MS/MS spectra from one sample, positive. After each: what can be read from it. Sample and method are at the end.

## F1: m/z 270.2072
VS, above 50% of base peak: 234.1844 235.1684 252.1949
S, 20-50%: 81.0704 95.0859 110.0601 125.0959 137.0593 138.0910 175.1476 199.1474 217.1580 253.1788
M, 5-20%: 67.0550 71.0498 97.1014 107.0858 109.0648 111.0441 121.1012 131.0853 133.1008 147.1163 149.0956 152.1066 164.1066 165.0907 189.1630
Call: Composition C15H28NO3+; not identified further. Confidence 1.00. Eluted at 40.4 min.
Assigned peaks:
- 67.0550 = C5H7+
- 71.0498 = C4H7O+ loss of C11H21NO2
- 81.0704 = C6H9+ loss of C9H19NO3
- 95.0859 = C7H11+ loss of C8H17NO3
- 97.1014 = C7H13+ loss of C8H15NO3
- 107.0858 = C8H11+ loss of C7H17NO3
- 109.0648 = C7H9O+ loss of C8H19NO2
- 110.0601 = C6H8NO+ loss of C9H20O2
- 111.0441 = C6H7O2+ loss of C9H21NO
- 121.1012 = C9H13+ loss of C6H15NO3
- 125.0959 = C8H13O+ loss of C7H15NO2
- 131.0853 = C10H11+ loss of C5H17NO3
- 133.1008 = C10H13+ loss of C5H15NO3
- 137.0593 = C8H9O2+ loss of C7H19NO
- 138.0910 = C8H12NO+ loss of C7H16O2
- 147.1163 = C11H15+ loss of C4H13NO3
- 152.1066 = C9H14NO+ loss of C6H14O2
- 175.1476 = C13H19+ loss of C2H9NO3
- 189.1630 = C14H21+ loss of CH7NO3
- 199.1474 = C15H19+ loss of H9NO3
- 217.1580 = C15H21O+ loss of 2 H2O + NH3
- 234.1844 = C15H24NO+ loss of 2 H2O
- 235.1684 = C15H23O2+ loss of H2O + NH3
- 252.1949 = C15H26NO2+ loss of H2O
- 253.1788 = C15H25O3+ loss of NH3

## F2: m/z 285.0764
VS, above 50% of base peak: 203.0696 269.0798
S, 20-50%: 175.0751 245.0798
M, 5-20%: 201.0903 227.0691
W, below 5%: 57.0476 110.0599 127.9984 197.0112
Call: Composition C16H13O5+; not identified further. Confidence 0.95. Eluted at 40.4 min.
Assigned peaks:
- 201.0903 = C13H13O2+ loss of C3O3
- 203.0696 = C12H11O3+ loss of C4H2O2
- 227.0691 = C14H11O3+ loss of C2H2O2

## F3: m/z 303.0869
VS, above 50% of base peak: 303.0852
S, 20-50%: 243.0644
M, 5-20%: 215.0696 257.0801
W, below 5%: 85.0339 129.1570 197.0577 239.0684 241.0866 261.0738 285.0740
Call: Composition C16H15O6+; not identified further. Confidence 1.00. Eluted at 40.4 min.
Assigned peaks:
- 215.0696 = C13H11O3+ loss of C3H4O3
- 241.0866 = C15H13O3+ loss of CH2O3
- 243.0644 = C14H11O4+ loss of C2H4O2
- 257.0801 = C15H13O4+ loss of CH2O2
- 285.0740 = C16H13O5+ loss of H2O
- 303.0852 = C16H15O6+ precursor

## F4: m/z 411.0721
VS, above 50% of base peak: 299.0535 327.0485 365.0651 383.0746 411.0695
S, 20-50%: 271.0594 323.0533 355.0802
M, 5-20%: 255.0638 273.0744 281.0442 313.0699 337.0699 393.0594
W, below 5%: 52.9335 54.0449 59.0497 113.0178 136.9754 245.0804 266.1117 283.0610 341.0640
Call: Ion C21H15O9+, likely [M+H]+ of C21H14O9; structure open. Confidence 0.96. Eluted at 40.4 min.
Assigned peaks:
- 255.0638 = C15H11O4+ loss of C6H4O5
- 271.0594 = C15H11O5+ loss of C6H4O4
- 281.0442 = C16H9O5+ loss of C5H6O4
- 283.0610 = C16H11O5+ loss of C5H4O4
- 299.0535 = C16H11O6+ loss of C5H4O3
- 313.0699 = C17H13O6+ loss of C4H2O3
- 323.0533 = C18H11O6+ loss of C3H4O3
- 327.0485 = C17H11O7+ loss of C4H4O2
- 337.0699 = C19H13O6+ loss of C2H2O3
- 341.0640 = C18H13O7+ loss of C3H2O2
- 355.0802 = C19H15O7+ loss of C2O2
- 365.0651 = C20H13O7+ loss of CH2O2
- 383.0746 = C20H15O8+ loss of CO
- 393.0594 = C21H13O8+ loss of H2O
- 411.0695 = C21H15O9+ precursor

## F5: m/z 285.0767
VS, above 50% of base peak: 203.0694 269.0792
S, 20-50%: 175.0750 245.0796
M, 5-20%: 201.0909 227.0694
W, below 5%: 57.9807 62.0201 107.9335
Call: Composition C16H13O5+; not identified further. Confidence 0.95. Eluted at 40.5 min.
Assigned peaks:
- 201.0909 = C13H13O2+ loss of C3O3
- 203.0694 = C12H11O3+ loss of C4H2O2
- 227.0694 = C14H11O3+ loss of C2H2O2

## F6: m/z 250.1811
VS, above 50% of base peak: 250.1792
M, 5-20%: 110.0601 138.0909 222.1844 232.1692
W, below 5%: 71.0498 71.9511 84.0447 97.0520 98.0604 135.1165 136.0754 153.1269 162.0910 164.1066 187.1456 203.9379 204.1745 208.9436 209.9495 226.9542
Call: Ion C15H24NO2+, likely [M+H]+ of C15H23NO2; structure open. Confidence 0.87. Eluted at 40.5 min.
Assigned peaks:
- 71.0498 = C4H7O+ loss of C11H17NO
- 84.0447 = C4H6NO+ loss of C11H18O
- 98.0604 = C5H8NO+ loss of C10H16O
- 110.0601 = C6H8NO+ loss of C9H16O
- 135.1165 = C10H15+ loss of C5H9NO2
- 136.0754 = C8H10NO+ loss of C7H14O
- 138.0909 = C8H12NO+ loss of C7H12O
- 153.1269 = C10H17O+ loss of C5H7NO
- 162.0910 = C10H12NO+ loss of C5H12O
- 164.1066 = C10H14NO+ loss of C5H10O
- 204.1745 = C14H22N+ loss of CH2O2
- 222.1844 = C14H24NO+ loss of CO
- 232.1692 = C15H22NO+ loss of H2O
- 250.1792 = C15H24NO2+ precursor

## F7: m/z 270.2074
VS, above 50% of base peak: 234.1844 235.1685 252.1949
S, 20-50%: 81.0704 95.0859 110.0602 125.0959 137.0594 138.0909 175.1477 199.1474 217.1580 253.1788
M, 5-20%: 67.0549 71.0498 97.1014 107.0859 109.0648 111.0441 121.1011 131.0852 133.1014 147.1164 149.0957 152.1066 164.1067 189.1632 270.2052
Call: Composition C15H28NO3+; not identified further. Confidence 1.00. Eluted at 40.5 min.
Assigned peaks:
- 67.0549 = C5H7+
- 71.0498 = C4H7O+ loss of C11H21NO2
- 81.0704 = C6H9+ loss of C9H19NO3
- 95.0859 = C7H11+ loss of C8H17NO3
- 97.1014 = C7H13+ loss of C8H15NO3
- 107.0859 = C8H11+ loss of C7H17NO3
- 109.0648 = C7H9O+ loss of C8H19NO2
- 110.0602 = C6H8NO+ loss of C9H20O2
- 111.0441 = C6H7O2+ loss of C9H21NO
- 121.1011 = C9H13+ loss of C6H15NO3
- 125.0959 = C8H13O+ loss of C7H15NO2
- 131.0852 = C10H11+ loss of C5H17NO3
- 133.1014 = C10H13+ loss of C5H15NO3
- 137.0594 = C8H9O2+ loss of C7H19NO
- 138.0909 = C8H12NO+ loss of C7H16O2
- 147.1164 = C11H15+ loss of C4H13NO3
- 152.1066 = C9H14NO+ loss of C6H14O2
- 175.1477 = C13H19+ loss of C2H9NO3
- 189.1632 = C14H21+ loss of CH7NO3
- 199.1474 = C15H19+ loss of H9NO3
- 217.1580 = C15H21O+ loss of 2 H2O + NH3
- 234.1844 = C15H24NO+ loss of 2 H2O
- 235.1685 = C15H23O2+ loss of H2O + NH3
- 252.1949 = C15H26NO2+ loss of H2O
- 253.1788 = C15H25O3+ loss of NH3
- 270.2052 = C15H28NO3+ precursor

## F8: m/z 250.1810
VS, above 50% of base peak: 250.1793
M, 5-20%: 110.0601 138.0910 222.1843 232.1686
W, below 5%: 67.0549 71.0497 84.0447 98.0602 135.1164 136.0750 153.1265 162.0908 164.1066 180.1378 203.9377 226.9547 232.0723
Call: Ion C15H24NO2+, likely [M+H]+ of C15H23NO2; structure open. Confidence 0.83. Eluted at 40.4 min.
Assigned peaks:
- 67.0549 = C5H7+ loss of C10H17NO2
- 71.0497 = C4H7O+ loss of C11H17NO
- 84.0447 = C4H6NO+ loss of C11H18O
- 98.0602 = C5H8NO+ loss of C10H16O
- 110.0601 = C6H8NO+ loss of C9H16O
- 135.1164 = C10H15+ loss of C5H9NO2
- 136.0750 = C8H10NO+ loss of C7H14O
- 138.0910 = C8H12NO+ loss of C7H12O
- 153.1265 = C10H17O+ loss of C5H7NO
- 162.0908 = C10H12NO+ loss of C5H12O
- 164.1066 = C10H14NO+ loss of C5H10O
- 180.1378 = C11H18NO+ loss of C4H6O
- 222.1843 = C14H24NO+ loss of CO
- 232.1686 = C15H22NO+ loss of H2O
- 250.1793 = C15H24NO2+ precursor

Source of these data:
Species: Streptomyces coelicolor
MS platform: Diones UltiMate 3000
Preparation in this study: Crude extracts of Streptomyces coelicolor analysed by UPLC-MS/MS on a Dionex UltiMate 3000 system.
Dataset: Streptomyces data August 2019
